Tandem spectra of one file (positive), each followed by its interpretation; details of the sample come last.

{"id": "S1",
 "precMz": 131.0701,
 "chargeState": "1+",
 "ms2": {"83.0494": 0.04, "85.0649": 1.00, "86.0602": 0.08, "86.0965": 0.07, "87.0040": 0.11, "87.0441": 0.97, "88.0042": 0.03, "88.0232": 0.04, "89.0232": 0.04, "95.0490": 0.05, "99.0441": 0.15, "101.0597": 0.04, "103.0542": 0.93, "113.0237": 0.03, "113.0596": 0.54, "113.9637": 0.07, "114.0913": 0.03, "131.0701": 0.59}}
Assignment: Ion C6H11O3+, likely [M+H]+ of C6H10O3; structure open. Retention time: 32 s.
Structure candidates for C6H10O3 [M+H]+, most likely first: 4-hydroxy-5,5-dimethyloxolan-3-one, CC1(C)OCC(=O)C1O: 0.12; 3-hydroxy-3,4-dimethyloxolan-2-one, CC1COC(=O)C1(C)O: 0.10; not listed: 0.78
Annotated peaks: m/z 131.0701 precursor; m/z 113.0596 C6H9O2+; m/z 101.0597 C5H9O2+; m/z 99.0441 C5H7O2+; m/z 95.0490 C6H7O+; m/z 87.0441 C4H7O2+; m/z 85.0649 C5H9O+

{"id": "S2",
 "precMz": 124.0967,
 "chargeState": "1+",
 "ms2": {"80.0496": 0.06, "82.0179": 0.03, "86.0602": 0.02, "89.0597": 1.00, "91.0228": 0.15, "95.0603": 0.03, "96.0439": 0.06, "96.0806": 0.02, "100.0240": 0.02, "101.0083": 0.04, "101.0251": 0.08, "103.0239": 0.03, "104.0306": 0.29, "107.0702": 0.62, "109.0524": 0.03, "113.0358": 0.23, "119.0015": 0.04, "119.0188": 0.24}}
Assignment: Ion C4H14NO3+, likely [M+NH4]+ of C4H10O3; structure open. Class: Organooxygen compounds. Retention time: 22 s.
Structure candidates for C4H10O3 [M+NH4]+, most likely first: Diethylene glycol, OCCOCCO: 0.42; not listed: 0.58
Annotated peaks: m/z 107.0702 C4H11O3+; m/z 89.0597 C4H9O2+

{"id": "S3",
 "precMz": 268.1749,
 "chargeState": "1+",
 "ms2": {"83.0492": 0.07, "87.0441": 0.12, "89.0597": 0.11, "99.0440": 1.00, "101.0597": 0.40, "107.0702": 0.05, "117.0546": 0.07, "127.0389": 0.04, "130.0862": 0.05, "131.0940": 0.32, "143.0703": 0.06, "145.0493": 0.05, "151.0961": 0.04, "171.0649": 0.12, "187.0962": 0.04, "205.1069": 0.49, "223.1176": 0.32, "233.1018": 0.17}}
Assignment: Composition C11H26NO6+; not identified further. Retention time: 48 s.
Annotated peaks: m/z 223.1176 C9H19O6+; m/z 205.1069 C9H17O5+; m/z 187.0962 C9H15O4+; m/z 151.0961 C6H15O4+; m/z 145.0493 C6H9O4+; m/z 143.0703 C7H11O3+; m/z 127.0389 C6H7O3+; m/z 117.0546 C5H9O3+; m/z 107.0702 C4H11O3+; m/z 101.0597 C5H9O2+; m/z 99.0440 C5H7O2+; m/z 89.0597 C4H9O2+; m/z 87.0441 C4H7O2+; m/z 83.0492 C5H7O+

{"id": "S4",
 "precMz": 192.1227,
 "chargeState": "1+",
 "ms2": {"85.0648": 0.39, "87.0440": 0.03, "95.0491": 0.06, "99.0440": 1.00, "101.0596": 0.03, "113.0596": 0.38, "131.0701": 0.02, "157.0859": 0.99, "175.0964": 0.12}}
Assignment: Composition C8H18NO4+; not identified further. Retention time: 46 s.
Annotated peaks: m/z 175.0964 C8H15O4+; m/z 157.0859 C8H13O3+; m/z 113.0596 C6H9O2+; m/z 99.0440 C5H7O2+; m/z 95.0491 C6H7O+; m/z 85.0648 C5H9O+

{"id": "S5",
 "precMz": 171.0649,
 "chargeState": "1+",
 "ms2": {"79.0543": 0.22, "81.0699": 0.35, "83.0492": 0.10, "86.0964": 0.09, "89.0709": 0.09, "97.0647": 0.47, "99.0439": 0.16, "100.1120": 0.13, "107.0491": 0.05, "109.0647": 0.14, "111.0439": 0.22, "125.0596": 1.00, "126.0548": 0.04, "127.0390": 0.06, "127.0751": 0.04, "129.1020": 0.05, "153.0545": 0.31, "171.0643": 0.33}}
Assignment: Composition C8H11O4+; not identified further. Retention time: 39 s.
Annotated peaks: m/z 171.0643 precursor; m/z 153.0545 C8H9O3+; m/z 127.0390 C6H7O3+; m/z 125.0596 C7H9O2+; m/z 111.0439 C6H7O2+; m/z 109.0647 C7H9O+; m/z 107.0491 C7H7O+; m/z 99.0439 C5H7O2+; m/z 97.0647 C6H9O+; m/z 83.0492 C5H7O+; m/z 81.0699 C6H9+; m/z 79.0543 C6H7+

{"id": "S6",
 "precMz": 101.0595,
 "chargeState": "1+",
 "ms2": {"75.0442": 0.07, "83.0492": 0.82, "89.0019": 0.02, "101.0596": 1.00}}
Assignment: Composition C5H9O2+; not identified further. Possibly formed in the source. Retention time: 40 s.
Annotated peaks: m/z 101.0596 precursor; m/z 83.0492 C5H7O+; m/z 75.0442 C3H7O2+

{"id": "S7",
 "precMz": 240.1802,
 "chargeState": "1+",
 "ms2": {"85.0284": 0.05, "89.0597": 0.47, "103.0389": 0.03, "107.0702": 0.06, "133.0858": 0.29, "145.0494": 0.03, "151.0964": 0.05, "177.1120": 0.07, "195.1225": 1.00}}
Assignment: Ion C10H26NO5+, likely [M+NH4]+ of C10H22O5; structure open. Class: Organooxygen compounds. Retention time: 31 s.
Structure candidates for C10H22O5 [M+NH4]+, most likely first: 3,6,9,12-Tetraoxatetradecan-1-ol, CCOCCOCCOCCOCCO: 0.43; not listed: 0.57
Annotated peaks: m/z 195.1225 C8H19O5+; m/z 177.1120 C8H17O4+; m/z 151.0964 C6H15O4+; m/z 107.0702 C4H11O3+; m/z 89.0597 C4H9O2+; m/z 85.0284 C4H5O2+

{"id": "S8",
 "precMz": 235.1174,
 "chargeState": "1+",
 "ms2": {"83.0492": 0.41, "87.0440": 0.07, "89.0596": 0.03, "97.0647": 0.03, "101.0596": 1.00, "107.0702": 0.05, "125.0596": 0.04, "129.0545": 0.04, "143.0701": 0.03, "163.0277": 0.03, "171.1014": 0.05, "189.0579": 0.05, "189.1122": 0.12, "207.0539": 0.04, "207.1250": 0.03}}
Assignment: Ion C10H19O6+, likely [M+H]+ of C10H18O6; structure open. Retention time: 35 s.
Structure candidates for C10H18O6 [M+H]+, most likely first: 6-[2-(2-hydroxyethoxy)ethoxy]-6-oxohexanoic acid, O=C(O)CCCCC(=O)OCCOCCO: 0.18; not listed: 0.82
Annotated peaks: m/z 189.1122 C9H17O4+; m/z 171.1014 C9H15O3+; m/z 129.0545 C6H9O3+; m/z 125.0596 C7H9O2+; m/z 107.0702 C4H11O3+; m/z 101.0596 C5H9O2+; m/z 87.0440 C4H7O2+; m/z 83.0492 C5H7O+

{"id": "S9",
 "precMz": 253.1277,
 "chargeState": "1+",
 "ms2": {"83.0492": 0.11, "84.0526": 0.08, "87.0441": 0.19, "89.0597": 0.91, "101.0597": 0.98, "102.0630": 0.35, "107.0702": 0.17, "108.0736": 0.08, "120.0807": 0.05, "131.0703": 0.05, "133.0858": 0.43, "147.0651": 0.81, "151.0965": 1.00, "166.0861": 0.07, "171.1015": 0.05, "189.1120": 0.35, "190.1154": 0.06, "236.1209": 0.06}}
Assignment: Ion C10H21O7+, likely [M+H]+ of C10H20O7; structure open. Retention time: 48 s.
Annotated peaks: m/z 189.1120 C9H17O4+; m/z 171.1015 C9H15O3+; m/z 151.0965 C6H15O4+; m/z 147.0651 C6H11O4+; m/z 133.0858 C6H13O3+; m/z 131.0703 C6H11O3+; m/z 107.0702 C4H11O3+; m/z 101.0597 C5H9O2+; m/z 89.0597 C4H9O2+; m/z 87.0441 C4H7O2+; m/z 83.0492 C5H7O+

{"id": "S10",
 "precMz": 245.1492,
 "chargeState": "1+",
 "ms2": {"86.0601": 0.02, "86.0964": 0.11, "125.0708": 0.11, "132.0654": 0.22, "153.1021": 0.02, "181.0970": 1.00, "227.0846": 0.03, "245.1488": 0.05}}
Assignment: Ion C11H21N2O4+, likely [M+H]+ of C11H20N2O4; structure open. Class: Carboxylic acids and derivatives. Retention time: 30 s.
Structure candidates for C11H20N2O4 [M+H]+, most likely first: CC(C)CC(N)C(=O)N1CC(O)CC1C(=O)O: 0.10; isoleucyl-hydroxyproline, CCC(C)C(N)C(=O)N1CC(O)CC1C(=O)O: 0.07; not listed: 0.83
Annotated peaks: m/z 245.1488 precursor; m/z 181.0970 C9H13N2O2+; m/z 132.0654 C5H10NO3+; m/z 125.0708 C6H9N2O+; m/z 86.0964 C5H12N+

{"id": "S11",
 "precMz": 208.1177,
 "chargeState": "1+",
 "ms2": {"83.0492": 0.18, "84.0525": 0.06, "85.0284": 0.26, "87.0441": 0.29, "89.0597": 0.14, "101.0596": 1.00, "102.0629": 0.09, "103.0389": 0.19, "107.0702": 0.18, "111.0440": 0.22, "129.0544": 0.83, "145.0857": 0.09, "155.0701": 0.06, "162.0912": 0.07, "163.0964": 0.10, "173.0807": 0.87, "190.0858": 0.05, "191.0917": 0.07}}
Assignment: Composition C8H18NO5+; not identified further. Retention time: 33 s.
Annotated peaks: m/z 191.0917 C8H15O5+; m/z 173.0807 C8H13O4+; m/z 163.0964 C7H15O4+; m/z 155.0701 C8H11O3+; m/z 145.0857 C7H13O3+; m/z 129.0544 C6H9O3+; m/z 111.0440 C6H7O2+; m/z 107.0702 C4H11O3+; m/z 103.0389 C4H7O3+; m/z 101.0596 C5H9O2+; m/z 89.0597 C4H9O2+; m/z 87.0441 C4H7O2+; m/z 85.0284 C4H5O2+; m/z 83.0492 C5H7O+

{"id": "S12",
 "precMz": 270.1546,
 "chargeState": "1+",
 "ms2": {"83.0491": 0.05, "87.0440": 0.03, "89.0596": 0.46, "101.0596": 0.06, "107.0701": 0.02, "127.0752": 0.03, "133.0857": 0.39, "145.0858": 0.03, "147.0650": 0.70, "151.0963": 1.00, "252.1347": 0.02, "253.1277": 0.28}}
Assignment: Ion C10H24NO7+, likely [M+NH4]+ of C10H20O7; structure open. Retention time: 34 s.
Annotated peaks: m/z 253.1277 C10H21O7+; m/z 151.0963 C6H15O4+; m/z 147.0650 C6H11O4+; m/z 133.0857 C6H13O3+; m/z 101.0596 C5H9O2+; m/z 89.0596 C4H9O2+; m/z 83.0491 C5H7O+

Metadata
Source: Homo sapiens
Acquired on: Q Exactive
Run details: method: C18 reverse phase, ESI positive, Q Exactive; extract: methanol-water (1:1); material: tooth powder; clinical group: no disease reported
Title: phase2 1000 teeth
MassIVE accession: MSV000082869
